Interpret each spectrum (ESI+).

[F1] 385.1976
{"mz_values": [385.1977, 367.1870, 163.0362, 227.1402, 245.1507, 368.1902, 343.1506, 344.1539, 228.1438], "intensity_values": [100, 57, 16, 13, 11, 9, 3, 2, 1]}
C21H30NaO5+; most likely C21H30O5 as [M+Na]+. No structure assigned. Retention 4.0 min.
Candidates for C21H30O5 [M+Na]+, with the chance of each: CC1CC(=O)C2=C(O1)OC1(C)CCC3(O)C(C)(C)CCC(=O)C3(C)C1C2: 0.05 | CC(C=O)=CCCC(C)C1=CCC(C)(O)C1CC1=C(O)CCC(O)C1=O: 0.04 | Talarolutin A, CC1CC(=O)C2=C(O1)OC1(C)CCC3C(C)(C)C(O)CC(=O)C3(C)C1C2: 0.04 | none of these: 0.87
Peak assignments: 163.0362 = C7H8NaO3+ | 227.1402 = C14H20NaO+ | 245.1507 = C14H22NaO2+ | 343.1506 = C18H24NaO5+ loss of C3H6 | 367.1870 = C21H28NaO4+ loss of H2O | 385.1977 = C21H30NaO5+ precursor

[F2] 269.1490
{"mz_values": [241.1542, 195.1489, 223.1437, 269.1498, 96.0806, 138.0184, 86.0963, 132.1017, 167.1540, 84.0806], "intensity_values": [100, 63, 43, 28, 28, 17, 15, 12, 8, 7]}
Composition C13H21N2O4+; not identified further. Retention 4.0 min.
Peak assignments: 84.0806 = C5H10N+ | 86.0963 = C5H12N+ | 96.0806 = C6H10N+ | 132.1017 = C6H14NO2+ | 138.0184 = C6H4NO3+ | 167.1540 = C10H19N2+ | 195.1489 = C11H19N2O+ loss of C2H2O3 | 223.1437 = C12H19N2O2+ loss of CH2O2 | 241.1542 = C12H21N2O3+ loss of CO | 269.1498 = C13H21N2O4+ precursor

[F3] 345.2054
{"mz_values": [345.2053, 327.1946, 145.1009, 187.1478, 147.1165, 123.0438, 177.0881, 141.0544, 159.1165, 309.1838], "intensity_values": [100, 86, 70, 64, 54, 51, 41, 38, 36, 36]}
Composition C21H29O4+; not identified further. Retention 4.0 min.
Peak assignments: 123.0438 = C7H7O2+ | 141.0544 = C7H9O3+ | 145.1009 = C11H13+ | 147.1165 = C11H15+ | 159.1165 = C12H15+ | 187.1478 = C14H19+ | 309.1838 = C21H25O2+ loss of 2 H2O | 327.1946 = C21H27O3+ loss of H2O | 345.2053 = C21H29O4+ precursor

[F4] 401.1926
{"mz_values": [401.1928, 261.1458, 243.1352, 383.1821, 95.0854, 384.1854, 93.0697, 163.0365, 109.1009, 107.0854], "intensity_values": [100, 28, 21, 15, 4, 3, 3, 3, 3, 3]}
C21H30NaO6+; most likely C21H30O6 as [M+Na]+. No structure assigned. Retention 4.0 min.
Peak assignments: 93.0697 = C7H9+ | 95.0854 = C7H11+ | 107.0854 = C8H11+ | 109.1009 = C8H13+ | 163.0365 = C7H8NaO3+ | 243.1352 = C14H20NaO2+ | 261.1458 = C14H22NaO3+ | 383.1821 = C21H28NaO5+ loss of H2O | 401.1928 = C21H30NaO6+ precursor

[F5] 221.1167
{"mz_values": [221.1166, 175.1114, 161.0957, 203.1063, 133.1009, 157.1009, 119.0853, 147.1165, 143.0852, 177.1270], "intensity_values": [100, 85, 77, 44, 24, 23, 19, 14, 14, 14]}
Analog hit: Terrecyclic Acid | C=C1C(=O)CC2C3CCC(C(=O)O)C12CC3(C)C | [M+H]+ | delta -28.0313 | -C2H4. Formula C13H16O3, [M+H]+. The link is tentative. Retention 4.0 min.
Peak assignments: 119.0853 = C9H11+ | 133.1009 = C10H13+ loss of C3H4O3 | 143.0852 = C11H11+ loss of C2H6O3 | 147.1165 = C11H15+ loss of C2H2O3 | 157.1009 = C12H13+ loss of CH2O2 + H2O | 161.0957 = C11H13O+ loss of C2H4O2 | 175.1114 = C12H15O+ loss of CH2O2 | 177.1270 = C12H17O+ loss of CO2 | 203.1063 = C13H15O2+ loss of H2O | 221.1166 = C13H17O3+ precursor

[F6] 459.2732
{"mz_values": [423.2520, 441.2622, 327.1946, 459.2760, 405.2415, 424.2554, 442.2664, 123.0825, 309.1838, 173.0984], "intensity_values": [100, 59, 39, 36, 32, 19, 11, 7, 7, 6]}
Composition C27H39O6+; not identified further. Likely class: Steroids and steroid derivatives. Retention 4.0 min.
Peak assignments: 309.1838 = C21H25O2+ | 327.1946 = C21H27O3+ | 405.2415 = C27H33O3+ loss of 3 H2O | 423.2520 = C27H35O4+ loss of 2 H2O | 441.2622 = C27H37O5+ loss of H2O | 459.2760 = C27H39O6+ precursor

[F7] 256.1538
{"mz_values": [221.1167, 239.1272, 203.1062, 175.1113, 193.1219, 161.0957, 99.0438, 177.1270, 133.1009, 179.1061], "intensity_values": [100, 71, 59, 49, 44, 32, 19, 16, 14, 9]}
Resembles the [M+NH4]+ spectrum of Ambrosic acid (C=C(C(=O)O)C1CC2(C)C(=O)CCC23OC1CC3C, m/z 282.1700); the precursor differs by -C2H2. So [M+NH4]+ of C13H18O4. The scaffold is a hypothesis. Retention 4.0 min.
Peak assignments: 99.0438 = C5H7O2+ | 133.1009 = C10H13+ | 161.0957 = C11H13O+ loss of C2H9NO3 | 175.1113 = C12H15O+ loss of CH7NO3 | 177.1270 = C12H17O+ loss of CH5NO3 | 193.1219 = C12H17O2+ loss of CH5NO2 | 203.1062 = C13H15O2+ loss of 2 H2O + NH3 | 221.1167 = C13H17O3+ loss of H2O + NH3 | 239.1272 = C13H19O4+ loss of NH3

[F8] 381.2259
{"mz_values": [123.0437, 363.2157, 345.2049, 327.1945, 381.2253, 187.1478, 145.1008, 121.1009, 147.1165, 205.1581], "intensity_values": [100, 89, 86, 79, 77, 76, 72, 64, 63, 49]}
Composition C21H33O6+; not identified further. Retention 4.0 min.
Peak assignments: 123.0437 = C7H7O2+ | 145.1008 = C11H13+ | 147.1165 = C11H15+ | 187.1478 = C14H19+ | 205.1581 = C14H21O+ | 327.1945 = C21H27O3+ loss of 3 H2O | 345.2049 = C21H29O4+ loss of 2 H2O | 363.2157 = C21H31O5+ loss of H2O | 381.2253 = C21H33O6+ precursor

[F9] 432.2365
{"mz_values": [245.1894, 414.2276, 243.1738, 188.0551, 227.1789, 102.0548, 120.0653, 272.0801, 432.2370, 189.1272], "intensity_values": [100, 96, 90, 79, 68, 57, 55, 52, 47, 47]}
Ion formula probably C24H34NO6+. Retention 4.0 min.
Peak assignments: 102.0548 = C4H8NO2+ | 120.0653 = C4H10NO3+ | 188.0551 = C7H10NO5+ | 189.1272 = C13H17O+ | 227.1789 = C17H23+ | 243.1738 = C17H23O+ | 245.1894 = C17H25O+ | 414.2276 = C24H32NO5+ loss of H2O | 432.2370 = C24H34NO6+ precursor

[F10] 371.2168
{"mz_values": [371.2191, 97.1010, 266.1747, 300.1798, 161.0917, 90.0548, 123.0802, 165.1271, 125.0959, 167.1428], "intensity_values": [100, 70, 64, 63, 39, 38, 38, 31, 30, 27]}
Ion formula probably C18H31N2O6+. This ion alone may not settle the call. Retention 4.0 min.
Peak assignments: 90.0548 = C3H8NO2+ | 97.1010 = C7H13+ | 123.0802 = C8H11O+ | 125.0959 = C8H13O+ | 161.0917 = C6H13N2O3+ | 165.1271 = C11H17O+ | 167.1428 = C11H19O+ | 266.1747 = C15H24NO3+ | 300.1798 = C15H26NO5+ loss of C3H5NO | 371.2191 = C18H31N2O6+ precursor

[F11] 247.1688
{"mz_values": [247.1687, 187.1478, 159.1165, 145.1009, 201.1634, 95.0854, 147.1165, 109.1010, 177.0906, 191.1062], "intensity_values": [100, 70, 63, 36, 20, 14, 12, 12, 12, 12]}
Composition C16H23O2+; not identified further. Retention 4.1 min.
Peak assignments: 95.0854 = C7H11+ | 109.1010 = C8H13+ | 145.1009 = C11H13+ | 147.1165 = C11H15+ | 159.1165 = C12H15+ loss of C4H8O2 | 177.0906 = C11H13O2+ loss of C5H10 | 187.1478 = C14H19+ loss of C2H4O2 | 191.1062 = C12H15O2+ loss of C4H8 | 201.1634 = C15H21+ loss of CH2O2 | 247.1687 = C16H23O2+ precursor

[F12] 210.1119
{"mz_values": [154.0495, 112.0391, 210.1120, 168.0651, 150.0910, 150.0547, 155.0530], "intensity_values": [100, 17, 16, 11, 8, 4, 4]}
Composition C11H16NO3+; not identified further. Retention 4.1 min.
Peak assignments: 112.0391 = C5H6NO2+ loss of C6H10O | 150.0547 = C8H8NO2+ loss of C3H8O | 150.0910 = C9H12NO+ loss of C2H4O2 | 154.0495 = C7H8NO3+ loss of C4H8 | 168.0651 = C8H10NO3+ loss of C3H6 | 210.1120 = C11H16NO3+ precursor

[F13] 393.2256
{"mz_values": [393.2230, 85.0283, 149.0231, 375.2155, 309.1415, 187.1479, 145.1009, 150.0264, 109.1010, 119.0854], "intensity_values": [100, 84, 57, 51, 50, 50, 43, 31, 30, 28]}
C22H33O6+; most likely C22H32O6 as [M+H]+. No structure assigned. Retention 4.1 min.
Peak assignments: 85.0283 = C4H5O2+ | 109.1010 = C8H13+ | 119.0854 = C9H11+ | 145.1009 = C11H13+ | 149.0231 = C8H5O3+ | 187.1479 = C14H19+ | 375.2155 = C22H31O5+ loss of H2O | 393.2230 = C22H33O6+ precursor

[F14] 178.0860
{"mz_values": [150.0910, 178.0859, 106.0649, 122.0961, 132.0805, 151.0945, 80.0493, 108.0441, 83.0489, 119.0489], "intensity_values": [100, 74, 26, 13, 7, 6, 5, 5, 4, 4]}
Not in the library, but it fragments like 6-Amino-2H-chromen-2-one (Nc1ccc2oc(=O)ccc2c1) offset by +16.0313 = +CH4. Likely C10H11NO2, observed as [M+H]+. The link is tentative. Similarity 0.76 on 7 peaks. Retention 4.1 min.
Peak assignments: 106.0649 = C7H8N+ loss of C3H4O2 | 122.0961 = C8H12N+ loss of C2O2 | 132.0805 = C9H10N+ loss of CH2O2 | 150.0910 = C9H12NO+ loss of CO | 178.0859 = C10H12NO2+ precursor

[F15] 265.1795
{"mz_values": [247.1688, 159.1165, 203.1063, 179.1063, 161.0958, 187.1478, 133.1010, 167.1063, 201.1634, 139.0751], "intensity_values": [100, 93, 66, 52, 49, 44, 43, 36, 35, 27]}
Composition C16H25O3+; not identified further. Retention 4.1 min.
Peak assignments: 133.1010 = C10H13+ | 139.0751 = C8H11O2+ | 159.1165 = C12H15+ | 161.0958 = C11H13O+ | 167.1063 = C10H15O2+ loss of C6H10O | 179.1063 = C11H15O2+ loss of C5H10O | 187.1478 = C14H19+ loss of C2H6O3 | 201.1634 = C15H21+ loss of CH2O2 + H2O | 203.1063 = C13H15O2+ loss of C3H10O | 247.1688 = C16H23O2+ loss of H2O

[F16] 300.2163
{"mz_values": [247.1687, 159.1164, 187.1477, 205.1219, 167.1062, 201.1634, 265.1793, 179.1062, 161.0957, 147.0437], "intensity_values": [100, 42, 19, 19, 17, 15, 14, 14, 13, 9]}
C16H30NO4+; most likely C16H26O4 as [M+NH4]+. No structure assigned. Retention 4.1 min.
Candidates for C16H26O4 [M+NH4]+, with the chance of each: CC12CCC3C(C)(C)C(O)CC(O)C3(C)C1CC(=O)O2: 0.11 | CC12CC(O)C3C(C)(C)C(O)CCC3(C)C1CC(=O)O2: 0.06 | none of these: 0.83
Peak assignments: 147.0437 = C9H7O2+ | 159.1164 = C12H15+ | 161.0957 = C11H13O+ | 167.1062 = C10H15O2+ | 187.1477 = C14H19+ | 201.1634 = C15H21+ loss of CH9NO4 | 205.1219 = C13H17O2+ loss of C3H13NO2 | 247.1687 = C16H23O2+ loss of 2 H2O + NH3 | 265.1793 = C16H25O3+ loss of H2O + NH3

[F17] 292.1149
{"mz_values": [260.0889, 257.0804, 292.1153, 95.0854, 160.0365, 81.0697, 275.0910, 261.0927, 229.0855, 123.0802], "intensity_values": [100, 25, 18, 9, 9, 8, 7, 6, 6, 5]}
C13H19NNaO5+; most likely C13H19NO5 as [M+Na]+. No structure assigned. Retention 4.1 min.
Peak assignments: 81.0697 = C6H9+ | 95.0854 = C7H11+ | 123.0802 = C8H11O+ | 160.0365 = C7H7NNaO2+ | 260.0889 = C12H15NNaO4+ loss of CH4O | 292.1153 = C13H19NNaO5+ precursor

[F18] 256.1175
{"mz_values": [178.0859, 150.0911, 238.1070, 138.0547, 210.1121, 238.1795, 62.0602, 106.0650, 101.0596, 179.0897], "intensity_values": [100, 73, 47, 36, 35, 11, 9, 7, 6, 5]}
C12H18NO5+; most likely C12H17NO5 as [M+H]+. No structure assigned. Retention 4.1 min.
Peak assignments: 62.0602 = C2H8NO+ | 101.0596 = C5H9O2+ | 106.0650 = C7H8N+ | 138.0547 = C7H8NO2+ | 150.0911 = C9H12NO+ | 178.0859 = C10H12NO2+ loss of C2H6O3 | 210.1121 = C11H16NO3+ loss of CH2O2 | 238.1070 = C12H16NO4+ loss of H2O

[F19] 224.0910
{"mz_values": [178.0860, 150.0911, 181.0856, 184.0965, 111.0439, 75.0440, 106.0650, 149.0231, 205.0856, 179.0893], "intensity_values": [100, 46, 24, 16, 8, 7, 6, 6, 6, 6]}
C11H14NO4+; most likely C11H13NO4 as [M+H]+. No structure assigned. Retention 4.1 min.
Peak assignments: 75.0440 = C3H7O2+ | 106.0650 = C7H8N+ | 111.0439 = C6H7O2+ | 149.0231 = C8H5O3+ loss of C3H9NO | 150.0911 = C9H12NO+ loss of C2H2O3 | 178.0860 = C10H12NO2+ loss of CH2O2 | 181.0856 = C10H13O3+ loss of HNCO

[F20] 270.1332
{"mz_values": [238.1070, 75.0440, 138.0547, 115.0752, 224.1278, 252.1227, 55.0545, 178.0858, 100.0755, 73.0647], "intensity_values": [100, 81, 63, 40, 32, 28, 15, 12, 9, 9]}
C13H20NO5+; most likely C13H19NO5 as [M+H]+. No structure assigned. Retention 4.1 min.
Peak assignments: 55.0545 = C4H7+ | 73.0647 = C4H9O+ | 75.0440 = C3H7O2+ | 100.0755 = C5H10NO+ | 115.0752 = C6H11O2+ | 138.0547 = C7H8NO2+ | 178.0858 = C10H12NO2+ loss of C3H8O3 | 224.1278 = C12H18NO3+ loss of CH2O2 | 238.1070 = C12H16NO4+ loss of CH4O | 252.1227 = C13H18NO4+ loss of H2O

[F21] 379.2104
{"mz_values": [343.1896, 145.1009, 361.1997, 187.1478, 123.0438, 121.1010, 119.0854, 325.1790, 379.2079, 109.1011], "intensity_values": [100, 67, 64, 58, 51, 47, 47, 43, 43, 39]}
Composition C21H31O6+; not identified further. Retention 4.2 min.
Peak assignments: 109.1011 = C8H13+ | 119.0854 = C9H11+ | 123.0438 = C7H7O2+ | 145.1009 = C11H13+ | 187.1478 = C14H19+ | 325.1790 = C21H25O3+ loss of 3 H2O | 343.1896 = C21H27O4+ loss of 2 H2O | 361.1997 = C21H29O5+ loss of H2O | 379.2079 = C21H31O6+ precursor

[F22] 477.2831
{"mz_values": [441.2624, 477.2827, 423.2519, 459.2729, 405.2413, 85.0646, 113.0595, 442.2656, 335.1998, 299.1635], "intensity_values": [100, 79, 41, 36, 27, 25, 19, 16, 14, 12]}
Composition C27H41O7+; not identified further. Retention 4.2 min.
Peak assignments: 85.0646 = C5H9O+ | 113.0595 = C6H9O2+ | 299.1635 = C19H23O3+ | 405.2413 = C27H33O3+ loss of H8O4 | 423.2519 = C27H35O4+ loss of 3 H2O | 441.2624 = C27H37O5+ loss of 2 H2O | 459.2729 = C27H39O6+ loss of H2O | 477.2827 = C27H41O7+ precursor

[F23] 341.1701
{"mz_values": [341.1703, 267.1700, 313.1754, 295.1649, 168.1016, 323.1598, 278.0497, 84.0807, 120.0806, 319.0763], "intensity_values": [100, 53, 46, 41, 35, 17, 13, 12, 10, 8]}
C16H25N2O6+; most likely C16H24N2O6 as [M+H]+. No structure assigned. Retention 4.2 min.
Peak assignments: 84.0807 = C5H10N+ | 120.0806 = C8H10N+ | 168.1016 = C9H14NO2+ | 267.1700 = C14H23N2O3+ loss of C2H2O3 | 295.1649 = C15H23N2O4+ loss of CH2O2 | 313.1754 = C15H25N2O5+ loss of CO | 323.1598 = C16H23N2O5+ loss of H2O | 341.1703 = C16H25N2O6+ precursor

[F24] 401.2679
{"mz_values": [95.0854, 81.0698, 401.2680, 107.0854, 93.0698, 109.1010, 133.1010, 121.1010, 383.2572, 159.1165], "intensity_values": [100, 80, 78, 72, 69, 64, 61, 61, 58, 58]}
Level 3: related to the [M+H]+ ion of terpestacin, CC1=CCC2(C)C(=O)C(=O)C(=C(C)CO)C2CCC(C)C(O)CCC(C)=CCC1, with -H2 (-2.0157 Da). Likely C25H36O4, observed as [M+H]+. Probably two fewer hydrogens (one more ring or double bond); the site is not known. The link is tentative. Retention 4.2 min.
Peak assignments: 81.0698 = C6H9+ | 93.0698 = C7H9+ | 95.0854 = C7H11+ | 107.0854 = C8H11+ | 109.1010 = C8H13+ | 133.1010 = C10H13+ | 159.1165 = C12H15+ | 383.2572 = C25H35O3+ loss of H2O | 401.2680 = C25H37O4+ precursor

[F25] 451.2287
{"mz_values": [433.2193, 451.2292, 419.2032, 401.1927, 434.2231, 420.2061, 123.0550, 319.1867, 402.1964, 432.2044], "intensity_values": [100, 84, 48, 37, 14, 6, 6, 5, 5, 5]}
C22H36NaO8+; most likely C22H36O8 as [M+Na]+. No structure assigned. Retention 4.2 min.
Peak assignments: 319.1867 = C17H28NaO4+ | 419.2032 = C21H32NaO7+ loss of CH4O | 433.2193 = C22H34NaO7+ loss of H2O | 451.2292 = C22H36NaO8+ precursor

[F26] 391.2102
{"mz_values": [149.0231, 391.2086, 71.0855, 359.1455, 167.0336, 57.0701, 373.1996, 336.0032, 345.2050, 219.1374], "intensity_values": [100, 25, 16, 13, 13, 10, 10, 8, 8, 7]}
Composition C22H31O6+; not identified further. Retention 4.2 min.
Peak assignments: 57.0701 = C4H9+ | 71.0855 = C5H11+ | 149.0231 = C8H5O3+ | 167.0336 = C8H7O4+ | 219.1374 = C14H19O2+ | 345.2050 = C21H29O4+ loss of CH2O2 | 373.1996 = C22H29O5+ loss of H2O | 391.2086 = C22H31O6+ precursor

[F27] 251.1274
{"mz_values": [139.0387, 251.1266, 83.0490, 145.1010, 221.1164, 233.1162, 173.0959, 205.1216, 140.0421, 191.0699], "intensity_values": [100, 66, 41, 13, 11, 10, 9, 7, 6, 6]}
C14H19O4+; most likely C14H18O4 as [M+H]+. No structure assigned. Retention 4.2 min.
Peak assignments: 83.0490 = C5H7O+ | 139.0387 = C7H7O3+ | 145.1010 = C11H13+ | 173.0959 = C12H13O+ loss of C2H6O3 | 191.0699 = C11H11O3+ loss of C3H8O | 205.1216 = C13H17O2+ loss of CH2O2 | 221.1164 = C13H17O3+ loss of CH2O | 233.1162 = C14H17O3+ loss of H2O | 251.1266 = C14H19O4+ precursor

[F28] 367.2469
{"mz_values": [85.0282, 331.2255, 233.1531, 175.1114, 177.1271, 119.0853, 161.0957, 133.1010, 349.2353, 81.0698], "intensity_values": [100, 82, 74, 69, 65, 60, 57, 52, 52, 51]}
C21H35O5+; most likely C21H34O5 as [M+H]+. No structure assigned. Retention 4.2 min.
Peak assignments: 81.0698 = C6H9+ | 85.0282 = C4H5O2+ | 119.0853 = C9H11+ | 133.1010 = C10H13+ | 161.0957 = C11H13O+ | 175.1114 = C12H15O+ | 177.1271 = C12H17O+ | 233.1531 = C15H21O2+ | 331.2255 = C21H31O3+ loss of 2 H2O

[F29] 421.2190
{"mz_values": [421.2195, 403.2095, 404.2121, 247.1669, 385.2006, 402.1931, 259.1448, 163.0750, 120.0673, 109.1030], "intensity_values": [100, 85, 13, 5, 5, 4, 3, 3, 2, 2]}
C21H34NaO7+; most likely C21H34O7 as [M+Na]+. No structure assigned. Retention 4.2 min.
Peak assignments: 247.1669 = C14H24NaO2+ | 403.2095 = C21H32NaO6+ loss of H2O | 421.2195 = C21H34NaO7+ precursor

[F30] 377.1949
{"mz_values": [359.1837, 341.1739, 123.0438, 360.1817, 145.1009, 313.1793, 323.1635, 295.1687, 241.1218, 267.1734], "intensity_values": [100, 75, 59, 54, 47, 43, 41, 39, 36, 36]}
Composition C21H29O6+; not identified further. Retention 4.3 min.
Peak assignments: 123.0438 = C7H7O2+ | 145.1009 = C11H13+ | 241.1218 = C16H17O2+ | 267.1734 = C19H23O+ | 295.1687 = C20H23O2+ loss of CH6O4 | 313.1793 = C20H25O3+ loss of CH2O2 + H2O | 323.1635 = C21H23O3+ loss of 3 H2O | 341.1739 = C21H25O4+ loss of 2 H2O | 359.1837 = C21H27O5+ loss of H2O

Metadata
Source: Alternaria
MS platform: Q Exactive
Preparation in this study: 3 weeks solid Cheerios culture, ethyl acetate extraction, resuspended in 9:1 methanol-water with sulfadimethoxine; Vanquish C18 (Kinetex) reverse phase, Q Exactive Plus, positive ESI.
Extract: ethyl acetate
Time: 3 weeks
Method: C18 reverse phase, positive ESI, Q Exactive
Material: fungal culture extract
Project: Chemical and Genetic Fungal Diversity
